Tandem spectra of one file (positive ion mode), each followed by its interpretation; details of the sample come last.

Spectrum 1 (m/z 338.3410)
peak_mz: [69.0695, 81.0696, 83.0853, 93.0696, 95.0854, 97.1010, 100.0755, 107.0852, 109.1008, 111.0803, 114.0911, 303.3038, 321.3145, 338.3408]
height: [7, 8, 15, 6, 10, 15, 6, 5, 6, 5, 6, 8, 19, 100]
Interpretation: C22H43NO, [M+H]+: FA 22:1 amide or an isomer (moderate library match). Double-bond position and branching are not determined. It comes off at 19.0 min.
Annotated peaks: 338.3408 = precursor | 321.3145 = C22H41O+ (NH3 lost) | 303.3038 = C22H39+ (H2O + NH3 lost) | 114.0911 = C6H12NO+ | 111.0803 = C7H11O+ | 109.1008 = C8H13+ | 107.0852 = C8H11+ | 100.0755 = C5H10NO+ | 97.1010 = C7H13+ | 95.0854 = C7H11+ | 93.0696 = C7H9+ | 83.0853 = C6H11+ | 81.0696 = C6H9+ | 69.0695 = C5H9+

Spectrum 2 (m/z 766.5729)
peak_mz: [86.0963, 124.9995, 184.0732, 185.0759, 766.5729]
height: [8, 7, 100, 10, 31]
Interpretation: [M+H]+ of PC O-36:5, C44H80NO7P (rule-based lipid annotation). Sum composition; the individual chains are not resolved. It comes off at 17.9 min.
Annotated peaks: 766.5729 = precursor | 124.9995 = C2H6O4P+ | 86.0963 = C5H12N+

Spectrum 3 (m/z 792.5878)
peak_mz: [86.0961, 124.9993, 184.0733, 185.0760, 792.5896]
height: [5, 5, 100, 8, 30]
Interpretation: [M+H]+ of PC O-38:6, C46H82NO7P (rule-based lipid annotation). Only the total of carbons and double bonds is known. It comes off at 18.9 min.
Annotated peaks: 792.5896 = precursor | 124.9993 = C2H6O4P+ | 86.0961 = C5H12N+

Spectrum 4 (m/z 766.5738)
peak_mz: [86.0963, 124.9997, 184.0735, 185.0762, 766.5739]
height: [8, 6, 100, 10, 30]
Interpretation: [M+H]+ of PC O-36:5, C44H80NO7P (rule-based lipid annotation). Sum composition; the individual chains are not resolved. It comes off at 18.2 min.
Annotated peaks: 766.5739 = precursor | 124.9997 = C2H6O4P+ | 86.0963 = C5H12N+

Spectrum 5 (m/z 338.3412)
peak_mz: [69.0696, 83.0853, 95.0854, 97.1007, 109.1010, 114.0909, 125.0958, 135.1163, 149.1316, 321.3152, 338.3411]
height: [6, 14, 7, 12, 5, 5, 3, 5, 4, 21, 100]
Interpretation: C22H43NO, [M+H]+: FA 22:1 amide or an isomer (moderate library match). Double-bond position and branching are not determined. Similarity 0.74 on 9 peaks. It comes off at 19.2 min.
Annotated peaks: 338.3411 = precursor | 321.3152 = C22H41O+ (NH3 lost) | 149.1316 = C11H17+ | 135.1163 = C10H15+ | 114.0909 = C6H12NO+ | 109.1010 = C8H13+ | 97.1007 = C7H13+ | 95.0854 = C7H11+ | 83.0853 = C6H11+ | 69.0696 = C5H9+

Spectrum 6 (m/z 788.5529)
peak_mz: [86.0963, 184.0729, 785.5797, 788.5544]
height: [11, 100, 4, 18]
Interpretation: Composition C44H80NNaO7P+; not identified further. Another ion of the same compound would help confirm this. It comes off at 18.0 min.
Annotated peaks: 788.5544 = precursor | 86.0963 = C5H12N+

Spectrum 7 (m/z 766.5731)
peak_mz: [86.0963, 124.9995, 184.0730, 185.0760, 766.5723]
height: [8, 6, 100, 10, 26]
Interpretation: Lipid: PC O-36:5 (C44H80NO7P, [M+H]+). It comes off at 18.5 min.
Annotated peaks: 766.5723 = precursor | 124.9995 = C2H6O4P+ | 86.0963 = C5H12N+

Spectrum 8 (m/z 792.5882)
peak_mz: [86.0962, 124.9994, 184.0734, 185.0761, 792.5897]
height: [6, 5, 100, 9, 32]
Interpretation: Lipid: PC O-38:6 (C46H82NO7P, [M+H]+). It comes off at 19.0 min.
Annotated peaks: 792.5897 = precursor | 124.9994 = C2H6O4P+ | 86.0962 = C5H12N+

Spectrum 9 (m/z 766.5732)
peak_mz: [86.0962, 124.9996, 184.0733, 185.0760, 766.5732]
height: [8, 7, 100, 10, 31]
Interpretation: Level 3: PC O-36:5 | C44H80NO7P | [M+H]+. Only the total of carbons and double bonds is known. It comes off at 17.7 min.
Annotated peaks: 766.5732 = precursor | 124.9996 = C2H6O4P+ | 86.0962 = C5H12N+

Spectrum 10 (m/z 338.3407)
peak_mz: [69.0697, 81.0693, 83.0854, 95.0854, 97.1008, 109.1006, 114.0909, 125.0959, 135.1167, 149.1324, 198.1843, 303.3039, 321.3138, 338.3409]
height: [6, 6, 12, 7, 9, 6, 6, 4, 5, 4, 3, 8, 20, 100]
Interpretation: Likely formula C22H43NO ([M+H]+, ion C22H44NO+). It comes off at 19.2 min.
Annotated peaks: 338.3409 = precursor | 321.3138 = C22H41O+ (NH3 lost) | 303.3039 = C22H39+ (H2O + NH3 lost) | 198.1843 = C12H24NO+ | 149.1324 = C11H17+ | 135.1167 = C10H15+ | 125.0959 = C8H13O+ | 114.0909 = C6H12NO+ | 109.1006 = C8H13+ | 97.1008 = C7H13+ | 95.0854 = C7H11+ | 83.0854 = C6H11+ | 81.0693 = C6H9+ | 69.0697 = C5H9+

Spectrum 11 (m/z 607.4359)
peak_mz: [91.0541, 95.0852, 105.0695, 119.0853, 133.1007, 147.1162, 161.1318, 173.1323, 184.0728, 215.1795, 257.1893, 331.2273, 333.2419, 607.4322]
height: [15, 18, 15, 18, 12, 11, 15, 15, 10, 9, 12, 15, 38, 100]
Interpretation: Best ion formula, uncertain: C39H59O5+. It comes off at 18.3 min.
Annotated peaks: 607.4322 = precursor | 333.2419 = C21H33O3+ | 331.2273 = C21H31O3+ | 257.1893 = C18H25O+ | 215.1795 = C16H23+ | 173.1323 = C13H17+ | 161.1318 = C12H17+ | 147.1162 = C11H15+ | 133.1007 = C10H13+ | 119.0853 = C9H11+ | 105.0695 = C8H9+ | 95.0852 = C7H11+ | 91.0541 = C7H7+

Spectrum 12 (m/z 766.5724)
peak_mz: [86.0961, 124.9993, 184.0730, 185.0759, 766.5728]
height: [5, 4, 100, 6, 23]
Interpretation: Lipid: PC O-36:5 (C44H80NO7P, [M+H]+). Sum composition; the individual chains are not resolved. It comes off at 19.0 min.
Annotated peaks: 766.5728 = precursor | 86.0961 = C5H12N+

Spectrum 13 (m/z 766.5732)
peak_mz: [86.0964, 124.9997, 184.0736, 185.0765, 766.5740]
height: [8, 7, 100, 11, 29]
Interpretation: [M+H]+ of PC O-36:5, C44H80NO7P (rule-based lipid annotation). It comes off at 18.2 min.
Annotated peaks: 766.5740 = precursor | 124.9997 = C2H6O4P+ | 86.0964 = C5H12N+

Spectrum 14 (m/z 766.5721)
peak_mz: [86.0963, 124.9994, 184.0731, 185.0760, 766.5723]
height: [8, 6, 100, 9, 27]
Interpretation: Level 3: PC O-36:5 | C44H80NO7P | [M+H]+. It comes off at 18.4 min.
Annotated peaks: 766.5723 = precursor | 124.9994 = C2H6O4P+ | 86.0963 = C5H12N+

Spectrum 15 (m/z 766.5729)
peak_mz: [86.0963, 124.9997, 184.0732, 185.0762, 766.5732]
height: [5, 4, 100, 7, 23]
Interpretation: [M+H]+ of PC O-36:5, C44H80NO7P (rule-based lipid annotation). Only the total of carbons and double bonds is known. It comes off at 18.9 min.
Annotated peaks: 766.5732 = precursor | 124.9997 = C2H6O4P+ | 86.0963 = C5H12N+

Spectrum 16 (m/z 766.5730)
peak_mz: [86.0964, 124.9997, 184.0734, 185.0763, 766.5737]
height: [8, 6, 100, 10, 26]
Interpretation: ether phosphatidylcholine; PC O-36:5; C44H80NO7P; [M+H]+. Sum composition; the individual chains are not resolved. It comes off at 18.7 min.
Annotated peaks: 766.5737 = precursor | 124.9997 = C2H6O4P+ | 86.0964 = C5H12N+

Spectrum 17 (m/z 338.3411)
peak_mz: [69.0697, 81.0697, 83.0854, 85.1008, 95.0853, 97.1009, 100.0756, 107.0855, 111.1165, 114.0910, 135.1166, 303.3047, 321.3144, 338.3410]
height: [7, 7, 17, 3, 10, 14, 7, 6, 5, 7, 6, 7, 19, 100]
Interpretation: Tentative: FA 22:1 amide (C22H43NO, [M+H]+). It comes off at 18.7 min.
Annotated peaks: 338.3410 = precursor | 321.3144 = C22H41O+ (NH3 lost) | 303.3047 = C22H39+ (H2O + NH3 lost) | 135.1166 = C10H15+ | 114.0910 = C6H12NO+ | 111.1165 = C8H15+ | 107.0855 = C8H11+ | 100.0756 = C5H10NO+ | 97.1009 = C7H13+ | 95.0853 = C7H11+ | 85.1008 = C6H13+ | 83.0854 = C6H11+ | 81.0697 = C6H9+ | 69.0697 = C5H9+

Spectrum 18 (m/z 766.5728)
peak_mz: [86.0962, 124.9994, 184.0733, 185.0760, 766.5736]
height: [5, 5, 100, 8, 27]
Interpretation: [M+H]+ of PC O-36:5, C44H80NO7P (rule-based lipid annotation). Only the total of carbons and double bonds is known. It comes off at 18.7 min.
Annotated peaks: 766.5736 = precursor | 124.9994 = C2H6O4P+ | 86.0962 = C5H12N+

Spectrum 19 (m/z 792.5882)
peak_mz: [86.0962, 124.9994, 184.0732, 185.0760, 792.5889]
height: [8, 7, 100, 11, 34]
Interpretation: [M+H]+ of PC O-38:6, C46H82NO7P (rule-based lipid annotation). It comes off at 19.2 min.
Annotated peaks: 792.5889 = precursor | 124.9994 = C2H6O4P+ | 86.0962 = C5H12N+

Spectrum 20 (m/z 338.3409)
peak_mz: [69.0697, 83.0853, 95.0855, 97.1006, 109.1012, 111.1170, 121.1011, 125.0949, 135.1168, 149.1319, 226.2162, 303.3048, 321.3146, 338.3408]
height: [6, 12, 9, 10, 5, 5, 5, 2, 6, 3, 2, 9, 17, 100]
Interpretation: Likely formula C22H43NO ([M+H]+, ion C22H44NO+). Likely class: Fatty Acyls. It comes off at 19.2 min.
Annotated peaks: 338.3408 = precursor | 321.3146 = C22H41O+ (NH3 lost) | 303.3048 = C22H39+ (H2O + NH3 lost) | 226.2162 = C14H28NO+ | 149.1319 = C11H17+ | 135.1168 = C10H15+ | 125.0949 = C8H13O+ | 121.1011 = C9H13+ | 111.1170 = C8H15+ | 109.1012 = C8H13+ | 97.1006 = C7H13+ | 95.0855 = C7H11+ | 83.0853 = C6H11+ | 69.0697 = C5H9+

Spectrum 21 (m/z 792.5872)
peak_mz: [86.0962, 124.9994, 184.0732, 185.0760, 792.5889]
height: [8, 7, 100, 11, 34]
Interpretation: Lipid: PC O-38:6 (C46H82NO7P, [M+H]+). Only the total of carbons and double bonds is known. It comes off at 19.2 min.
Annotated peaks: 792.5889 = precursor | 124.9994 = C2H6O4P+ | 86.0962 = C5H12N+

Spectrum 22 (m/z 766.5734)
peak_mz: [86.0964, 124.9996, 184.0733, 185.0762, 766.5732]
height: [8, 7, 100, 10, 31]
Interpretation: [M+H]+ of PC O-36:5, C44H80NO7P (rule-based lipid annotation). Only the total of carbons and double bonds is known. It comes off at 17.7 min.
Annotated peaks: 766.5732 = precursor | 124.9996 = C2H6O4P+ | 86.0964 = C5H12N+

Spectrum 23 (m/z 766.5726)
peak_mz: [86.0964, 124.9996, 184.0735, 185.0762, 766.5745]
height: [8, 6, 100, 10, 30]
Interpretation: Level 3: PC O-36:5 | C44H80NO7P | [M+H]+. Sum composition; the individual chains are not resolved. It comes off at 18.2 min.
Annotated peaks: 766.5745 = precursor | 124.9996 = C2H6O4P+ | 86.0964 = C5H12N+

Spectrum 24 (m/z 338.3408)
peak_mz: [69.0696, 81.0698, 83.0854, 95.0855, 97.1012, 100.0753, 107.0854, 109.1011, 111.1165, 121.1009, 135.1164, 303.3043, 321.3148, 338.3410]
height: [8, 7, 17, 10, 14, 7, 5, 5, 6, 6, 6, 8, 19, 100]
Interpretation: Tentative: FA 22:1 amide (C22H43NO, [M+H]+). It comes off at 19.0 min.
Annotated peaks: 338.3410 = precursor | 321.3148 = C22H41O+ (NH3 lost) | 303.3043 = C22H39+ (H2O + NH3 lost) | 135.1164 = C10H15+ | 121.1009 = C9H13+ | 111.1165 = C8H15+ | 109.1011 = C8H13+ | 107.0854 = C8H11+ | 100.0753 = C5H10NO+ | 97.1012 = C7H13+ | 95.0855 = C7H11+ | 83.0854 = C6H11+ | 81.0698 = C6H9+ | 69.0696 = C5H9+

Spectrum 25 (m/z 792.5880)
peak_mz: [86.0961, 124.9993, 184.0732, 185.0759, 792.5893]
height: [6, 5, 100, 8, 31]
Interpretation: ether phosphatidylcholine; PC O-38:6; C46H82NO7P; [M+H]+. Only the total of carbons and double bonds is known. It comes off at 19.0 min.
Annotated peaks: 792.5893 = precursor | 124.9993 = C2H6O4P+ | 86.0961 = C5H12N+

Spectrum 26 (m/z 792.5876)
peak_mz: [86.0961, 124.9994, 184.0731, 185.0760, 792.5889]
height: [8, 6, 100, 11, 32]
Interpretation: Lipid: PC O-38:6 (C46H82NO7P, [M+H]+). Only the total of carbons and double bonds is known. It comes off at 19.4 min.
Annotated peaks: 792.5889 = precursor | 124.9994 = C2H6O4P+ | 86.0961 = C5H12N+

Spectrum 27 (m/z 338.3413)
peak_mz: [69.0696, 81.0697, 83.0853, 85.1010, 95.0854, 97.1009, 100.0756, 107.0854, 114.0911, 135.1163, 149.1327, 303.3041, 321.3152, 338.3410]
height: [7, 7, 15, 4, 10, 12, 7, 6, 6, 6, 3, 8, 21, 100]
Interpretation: [M+H]+ of C22H43NO. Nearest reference: FA 22:1 amide; the fit is partial. Double-bond position and branching are not determined. It comes off at 18.7 min.
Annotated peaks: 338.3410 = precursor | 321.3152 = C22H41O+ (NH3 lost) | 303.3041 = C22H39+ (H2O + NH3 lost) | 149.1327 = C11H17+ | 135.1163 = C10H15+ | 114.0911 = C6H12NO+ | 107.0854 = C8H11+ | 100.0756 = C5H10NO+ | 97.1009 = C7H13+ | 95.0854 = C7H11+ | 85.1010 = C6H13+ | 83.0853 = C6H11+ | 81.0697 = C6H9+

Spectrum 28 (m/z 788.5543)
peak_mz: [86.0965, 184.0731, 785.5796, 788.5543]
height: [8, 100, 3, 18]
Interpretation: Composition C44H80NNaO7P+; not identified further. Likely class: Glycerophospholipids. Another ion of the same compound would help confirm this. It comes off at 18.1 min.
Annotated peaks: 788.5543 = precursor | 86.0965 = C5H12N+

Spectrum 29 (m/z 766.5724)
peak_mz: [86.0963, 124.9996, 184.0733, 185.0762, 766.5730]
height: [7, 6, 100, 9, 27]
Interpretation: Level 3: PC O-36:5 | C44H80NO7P | [M+H]+. Only the total of carbons and double bonds is known. It comes off at 18.5 min.
Annotated peaks: 766.5730 = precursor | 124.9996 = C2H6O4P+ | 86.0963 = C5H12N+

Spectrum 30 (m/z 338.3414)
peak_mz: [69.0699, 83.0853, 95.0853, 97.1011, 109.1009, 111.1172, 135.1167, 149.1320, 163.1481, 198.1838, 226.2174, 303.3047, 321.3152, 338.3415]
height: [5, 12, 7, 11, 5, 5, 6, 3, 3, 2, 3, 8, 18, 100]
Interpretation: Likely formula C22H43NO ([M+H]+, ion C22H44NO+). It comes off at 18.7 min.
Annotated peaks: 338.3415 = precursor | 321.3152 = C22H41O+ (NH3 lost) | 303.3047 = C22H39+ (H2O + NH3 lost) | 226.2174 = C14H28NO+ | 198.1838 = C12H24NO+ | 163.1481 = C12H19+ | 149.1320 = C11H17+ | 135.1167 = C10H15+ | 111.1172 = C8H15+ | 109.1009 = C8H13+ | 97.1011 = C7H13+ | 95.0853 = C7H11+ | 83.0853 = C6H11+ | 69.0699 = C5H9+

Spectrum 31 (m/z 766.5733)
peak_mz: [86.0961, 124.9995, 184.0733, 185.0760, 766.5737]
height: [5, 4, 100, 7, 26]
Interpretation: Lipid: PC O-36:5 (C44H80NO7P, [M+H]+). Only the total of carbons and double bonds is known. It comes off at 18.7 min.
Annotated peaks: 766.5737 = precursor | 124.9995 = C2H6O4P+ | 86.0961 = C5H12N+

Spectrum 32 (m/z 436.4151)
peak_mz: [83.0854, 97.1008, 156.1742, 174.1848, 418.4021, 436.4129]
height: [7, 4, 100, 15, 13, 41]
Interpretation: Composition C28H54NO2+; not identified further. It comes off at 18.3 min.
Annotated peaks: 436.4129 = precursor | 418.4021 = C28H52NO+ (H2O lost) | 174.1848 = C10H24NO+ | 156.1742 = C10H22N+ | 97.1008 = C7H13+ | 83.0854 = C6H11+

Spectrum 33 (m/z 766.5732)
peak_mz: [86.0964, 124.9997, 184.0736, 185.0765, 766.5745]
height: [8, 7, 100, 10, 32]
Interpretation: [M+H]+ of PC O-36:5, C44H80NO7P (rule-based lipid annotation). Sum composition; the individual chains are not resolved. It comes off at 18.0 min.
Annotated peaks: 766.5745 = precursor | 124.9997 = C2H6O4P+ | 86.0964 = C5H12N+

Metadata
Sample origin: Orbicella faveolata
Instrument: impact II
Preparation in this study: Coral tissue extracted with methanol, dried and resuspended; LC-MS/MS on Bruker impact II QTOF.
Sample metadata: health: healthy (SCTLD absent); time: Fall; setting: ECA; material: coral tissue extract; treatment: amoxicillin and epoxy
Data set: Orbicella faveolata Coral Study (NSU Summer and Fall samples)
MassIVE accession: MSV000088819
